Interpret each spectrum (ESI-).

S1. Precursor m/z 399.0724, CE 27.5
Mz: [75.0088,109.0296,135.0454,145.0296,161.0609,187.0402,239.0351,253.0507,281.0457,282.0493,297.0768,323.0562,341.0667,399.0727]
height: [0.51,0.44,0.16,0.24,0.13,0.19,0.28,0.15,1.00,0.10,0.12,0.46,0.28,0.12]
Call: Likely formula C20H16O9 ([M-H]-, ion C20H15O9-). (p = 0.99).
Fragment ions: 75.0088 C2H3O3- | 109.0296 C6H5O2- | 135.0454 C8H7O2- | 145.0296 C9H5O2- | 161.0609 C10H9O2- | 187.0402 C11H7O3- | 253.0507 C15H9O4- | 281.0457 C16H9O5- | 297.0768 C17H13O5- | 323.0562 C18H11O6- (loss of C2H4O3) | 399.0727 C20H15O9- (precursor)

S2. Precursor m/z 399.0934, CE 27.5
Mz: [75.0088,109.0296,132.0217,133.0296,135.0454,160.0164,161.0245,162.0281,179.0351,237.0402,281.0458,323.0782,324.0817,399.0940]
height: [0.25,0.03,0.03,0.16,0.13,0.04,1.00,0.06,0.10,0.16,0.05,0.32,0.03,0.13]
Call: Composition C17H19O11-; not identified further. (p = 1.00).
Fragment ions: 75.0088 C2H3O3- | 133.0296 C8H5O2- | 135.0454 C8H7O2- | 161.0245 C9H5O3- | 179.0351 C9H7O4- | 237.0402 C11H9O6- | 281.0458 C16H9O5- | 323.0782 C15H15O8- (loss of C2H4O3) | 399.0940 C17H19O11- (precursor)

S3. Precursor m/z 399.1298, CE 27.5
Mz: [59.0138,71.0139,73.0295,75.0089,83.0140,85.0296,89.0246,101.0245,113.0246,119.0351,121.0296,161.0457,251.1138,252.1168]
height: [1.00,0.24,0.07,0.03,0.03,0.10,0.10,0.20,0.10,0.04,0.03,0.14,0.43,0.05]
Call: Likely formula C18H24O10 ([M-H]-, ion C18H23O10-). (p = 0.90).
Fragment ions: 59.0138 C2H3O2- | 71.0139 C3H3O2- | 73.0295 C3H5O2- | 85.0296 C4H5O2- | 89.0246 C3H5O3- | 101.0245 C4H5O3- | 113.0246 C5H5O3- | 119.0351 C4H7O4- | 161.0457 C6H9O5- | 251.1138 C10H19O7-

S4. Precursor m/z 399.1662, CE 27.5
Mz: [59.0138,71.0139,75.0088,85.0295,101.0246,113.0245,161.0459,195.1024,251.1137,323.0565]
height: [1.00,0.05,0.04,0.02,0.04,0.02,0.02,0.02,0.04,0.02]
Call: Composition C19H27O9-; not identified further. (p = 0.99).
Fragment ions: 59.0138 C2H3O2- | 71.0139 C3H3O2- | 101.0246 C4H5O3-

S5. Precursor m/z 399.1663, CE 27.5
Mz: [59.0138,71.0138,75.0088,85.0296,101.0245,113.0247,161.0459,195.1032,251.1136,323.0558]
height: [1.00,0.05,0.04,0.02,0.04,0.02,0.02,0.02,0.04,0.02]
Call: Composition C19H27O9-; not identified further. (p = 0.99).
Fragment ions: 59.0138 C2H3O2- | 71.0138 C3H3O2- | 251.1136 C10H19O7-

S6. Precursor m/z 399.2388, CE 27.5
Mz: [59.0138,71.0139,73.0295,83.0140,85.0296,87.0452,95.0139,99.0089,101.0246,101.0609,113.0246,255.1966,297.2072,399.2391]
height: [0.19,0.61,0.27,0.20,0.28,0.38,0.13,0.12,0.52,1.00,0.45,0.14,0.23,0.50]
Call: Composition C21H35O7-; not identified further. Likely class: Prenol lipids. (p = 1.00).
Fragment ions: 59.0138 C2H3O2- | 71.0139 C3H3O2- | 73.0295 C3H5O2- | 83.0140 C4H3O2- | 85.0296 C4H5O2- | 87.0452 C4H7O2- | 95.0139 C5H3O2- | 99.0089 C4H3O3- | 101.0246 C4H5O3- | 101.0609 C5H9O2- | 113.0246 C5H5O3- | 255.1966 C15H27O3- | 297.2072 C17H29O4- | 399.2391 C21H35O7- (precursor)

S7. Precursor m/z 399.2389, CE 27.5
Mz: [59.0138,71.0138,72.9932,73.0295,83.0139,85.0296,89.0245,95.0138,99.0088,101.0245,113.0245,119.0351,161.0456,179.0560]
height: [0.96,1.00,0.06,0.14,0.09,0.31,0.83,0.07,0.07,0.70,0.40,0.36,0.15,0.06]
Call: Likely formula C21H36O7 ([M-H]-, ion C21H35O7-). Likely class: Prenol lipids. (p = 0.98).
Fragment ions: 59.0138 C2H3O2- | 71.0138 C3H3O2- | 72.9932 C2HO3- | 73.0295 C3H5O2- | 83.0139 C4H3O2- | 85.0296 C4H5O2- | 89.0245 C3H5O3- | 95.0138 C5H3O2- | 99.0088 C4H3O3- | 101.0245 C4H5O3- | 113.0245 C5H5O3- | 119.0351 C4H7O4- | 161.0456 C6H9O5- | 179.0560 C6H11O6-

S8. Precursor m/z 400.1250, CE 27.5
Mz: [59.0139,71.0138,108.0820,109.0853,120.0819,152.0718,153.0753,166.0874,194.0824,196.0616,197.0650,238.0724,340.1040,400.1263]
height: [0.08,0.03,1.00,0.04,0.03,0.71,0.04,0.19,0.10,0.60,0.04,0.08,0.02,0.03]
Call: Ion C17H22NO10-; neutral C17H23NO10, RDBE 7; structure open.
Fragment ions: 59.0139 C2H3O2- | 108.0820 C7H10N- | 152.0718 C8H10NO2- | 166.0874 C9H12NO2- | 194.0824 C10H12NO3- | 196.0616 C9H10NO4- | 238.0724 C11H12NO5- | 400.1263 C17H22NO10- (precursor)

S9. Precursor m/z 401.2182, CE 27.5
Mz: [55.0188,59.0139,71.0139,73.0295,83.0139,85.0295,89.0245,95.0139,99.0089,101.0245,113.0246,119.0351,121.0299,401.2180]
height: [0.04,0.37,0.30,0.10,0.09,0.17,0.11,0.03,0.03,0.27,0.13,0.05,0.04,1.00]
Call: Likely formula C20H34O8 ([M-H]-, ion C20H33O8-). (p = 0.97).
Fragment ions: 55.0188 C3H3O- | 59.0139 C2H3O2- | 71.0139 C3H3O2- | 73.0295 C3H5O2- | 83.0139 C4H3O2- | 85.0295 C4H5O2- | 89.0245 C3H5O3- | 95.0139 C5H3O2- | 99.0089 C4H3O3- | 101.0245 C4H5O3- | 113.0246 C5H5O3- | 119.0351 C4H7O4- | 121.0299 C7H5O2- | 401.2180 C20H33O8- (precursor)

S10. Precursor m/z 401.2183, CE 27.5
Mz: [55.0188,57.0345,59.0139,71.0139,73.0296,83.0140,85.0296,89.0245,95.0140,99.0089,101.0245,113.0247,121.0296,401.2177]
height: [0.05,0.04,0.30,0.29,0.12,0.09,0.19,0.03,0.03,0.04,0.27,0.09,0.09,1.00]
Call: Likely formula C20H34O8 ([M-H]-, ion C20H33O8-). (p = 0.95).
Fragment ions: 55.0188 C3H3O- | 57.0345 C3H5O- | 59.0139 C2H3O2- | 71.0139 C3H3O2- | 73.0296 C3H5O2- | 83.0140 C4H3O2- | 85.0296 C4H5O2- | 89.0245 C3H5O3- | 95.0140 C5H3O2- | 99.0089 C4H3O3- | 101.0245 C4H5O3- | 113.0247 C5H5O3- | 121.0296 C7H5O2- | 401.2177 C20H33O8- (precursor)

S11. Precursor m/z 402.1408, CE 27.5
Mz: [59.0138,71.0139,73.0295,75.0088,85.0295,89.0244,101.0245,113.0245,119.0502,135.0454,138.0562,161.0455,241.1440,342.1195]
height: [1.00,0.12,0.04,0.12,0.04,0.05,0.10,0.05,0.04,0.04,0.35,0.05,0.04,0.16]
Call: Best ion formula, uncertain: C17H24NO10-. (p = 0.78).
Fragment ions: 59.0138 C2H3O2- | 71.0139 C3H3O2- | 73.0295 C3H5O2- | 75.0088 C2H3O3- | 89.0244 C3H5O3- | 101.0245 C4H5O3- | 113.0245 C5H5O3- | 119.0502 C8H7O- | 138.0562 C7H8NO2- | 161.0455 C6H9O5- | 342.1195 C15H20NO8- (loss of C2H4O2)

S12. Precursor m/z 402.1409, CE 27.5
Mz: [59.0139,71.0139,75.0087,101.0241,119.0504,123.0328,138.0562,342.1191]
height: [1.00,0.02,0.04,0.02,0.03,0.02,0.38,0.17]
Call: Best ion formula, uncertain: C17H24NO10-. (p = 0.78).
Fragment ions: 59.0139 C2H3O2- | 138.0562 C7H8NO2-

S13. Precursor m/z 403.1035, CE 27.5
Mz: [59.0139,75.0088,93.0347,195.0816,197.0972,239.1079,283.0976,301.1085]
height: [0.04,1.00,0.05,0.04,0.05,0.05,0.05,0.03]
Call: Best ion formula, uncertain: C20H19O9-. (p = 0.71).
Fragment ions: 59.0139 C2H3O2- | 75.0088 C2H3O3- | 93.0347 C6H5O- | 197.0972 C14H13O- | 239.1079 C16H15O2- | 283.0976 C17H15O4-

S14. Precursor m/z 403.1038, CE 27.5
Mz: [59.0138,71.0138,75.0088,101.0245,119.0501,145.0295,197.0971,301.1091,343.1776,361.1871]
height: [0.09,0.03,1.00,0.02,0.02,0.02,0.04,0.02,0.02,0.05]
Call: Best ion formula, uncertain: C20H19O9-. (p = 0.71).
Fragment ions: 59.0138 C2H3O2- | 75.0088 C2H3O3- | 197.0971 C14H13O-

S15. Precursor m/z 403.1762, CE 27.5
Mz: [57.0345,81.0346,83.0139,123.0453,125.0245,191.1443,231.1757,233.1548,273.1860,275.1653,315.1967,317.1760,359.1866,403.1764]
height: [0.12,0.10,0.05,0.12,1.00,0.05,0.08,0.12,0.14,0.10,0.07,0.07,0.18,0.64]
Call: Likely formula C22H28O7 ([M-H]-, ion C22H27O7-). (p = 0.99).
Fragment ions: 57.0345 C3H5O- | 81.0346 C5H5O- | 83.0139 C4H3O2- | 123.0453 C7H7O2- | 125.0245 C6H5O3- | 191.1443 C13H19O- | 231.1757 C16H23O- | 233.1548 C15H21O2- | 273.1860 C18H25O2- | 275.1653 C17H23O3- | 315.1967 C20H27O3- (loss of C2O4) | 317.1760 C19H25O4- (loss of C3H2O3) | 359.1866 C21H27O5- (loss of CO2) | 403.1764 C22H27O7- (precursor)

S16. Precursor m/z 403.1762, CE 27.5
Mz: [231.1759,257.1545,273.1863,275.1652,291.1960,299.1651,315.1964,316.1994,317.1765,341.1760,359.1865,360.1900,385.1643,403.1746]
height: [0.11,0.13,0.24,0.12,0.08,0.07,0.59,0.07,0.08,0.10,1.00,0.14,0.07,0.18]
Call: Likely formula C22H28O7 ([M-H]-, ion C22H27O7-). (p = 0.98).
Fragment ions: 231.1759 C16H23O- | 273.1863 C18H25O2- | 275.1652 C17H23O3- | 317.1765 C19H25O4- (loss of C3H2O3) | 341.1760 C21H25O4- (loss of CH2O3) | 359.1865 C21H27O5- (loss of CO2) | 403.1746 C22H27O7- (precursor)

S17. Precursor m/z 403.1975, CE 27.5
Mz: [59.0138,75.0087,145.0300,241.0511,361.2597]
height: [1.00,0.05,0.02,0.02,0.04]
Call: Best formula C17H28O7 as [M+CH3COO]-; not identified further.
Fragment ions: 59.0138 C2H3O2- | 75.0087 C2H3O3-

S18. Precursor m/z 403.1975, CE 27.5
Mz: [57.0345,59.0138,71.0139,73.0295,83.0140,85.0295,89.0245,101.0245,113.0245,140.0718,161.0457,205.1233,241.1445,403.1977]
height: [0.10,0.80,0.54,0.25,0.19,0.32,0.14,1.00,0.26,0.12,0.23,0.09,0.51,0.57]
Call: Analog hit: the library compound | CC(O)C=CC1C(C)C(OC2OC(CO)C(O)C(O)C2O)C(O)CC1(C)C | [M-H]- | delta +13.9793 | +O -H2. That gives C19H32O9 ([M-H]-). Suggests CH2 oxidized to a carbonyl. Treat the relationship as a lead only.
Fragment ions: 57.0345 C3H5O- | 59.0138 C2H3O2- | 71.0139 C3H3O2- | 73.0295 C3H5O2- | 83.0140 C4H3O2- | 85.0295 C4H5O2- | 89.0245 C3H5O3- | 101.0245 C4H5O3- | 113.0245 C5H5O3- | 161.0457 C6H9O5- | 205.1233 C13H17O2- | 241.1445 C13H21O4- | 403.1977 C19H31O9- (precursor)

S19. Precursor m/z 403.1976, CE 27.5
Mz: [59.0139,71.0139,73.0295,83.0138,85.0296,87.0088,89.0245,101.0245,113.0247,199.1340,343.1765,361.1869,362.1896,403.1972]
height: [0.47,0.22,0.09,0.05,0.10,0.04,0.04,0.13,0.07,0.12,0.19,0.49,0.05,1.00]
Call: Composition C19H31O9-; not identified further. (p = 1.00).
Fragment ions: 59.0139 C2H3O2- | 71.0139 C3H3O2- | 73.0295 C3H5O2- | 83.0138 C4H3O2- | 85.0296 C4H5O2- | 87.0088 C3H3O3- | 89.0245 C3H5O3- | 101.0245 C4H5O3- | 113.0247 C5H5O3- | 199.1340 C11H19O3- | 343.1765 C17H27O7- (loss of C2H4O2) | 361.1869 C17H29O8- (loss of C2H2O) | 403.1972 C19H31O9- (precursor)

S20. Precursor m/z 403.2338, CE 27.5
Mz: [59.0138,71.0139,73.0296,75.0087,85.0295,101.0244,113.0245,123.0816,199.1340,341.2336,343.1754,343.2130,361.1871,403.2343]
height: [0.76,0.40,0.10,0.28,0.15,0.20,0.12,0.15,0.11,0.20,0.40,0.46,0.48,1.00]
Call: Composition C20H35O8-; not identified further. (p = 1.00).
Fragment ions: 59.0138 C2H3O2- | 71.0139 C3H3O2- | 73.0296 C3H5O2- | 75.0087 C2H3O3- | 85.0295 C4H5O2- | 101.0244 C4H5O3- | 113.0245 C5H5O3- | 123.0816 C8H11O- | 199.1340 C11H19O3- | 341.2336 C19H33O5- (loss of CH2O3) | 343.2130 C18H31O6- (loss of C2H4O2) | 361.1871 C17H29O8- (loss of C3H6) | 403.2343 C20H35O8- (precursor)

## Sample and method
Study organism: Nephrolepis auriculata
Instrument: Q Exactive
Project: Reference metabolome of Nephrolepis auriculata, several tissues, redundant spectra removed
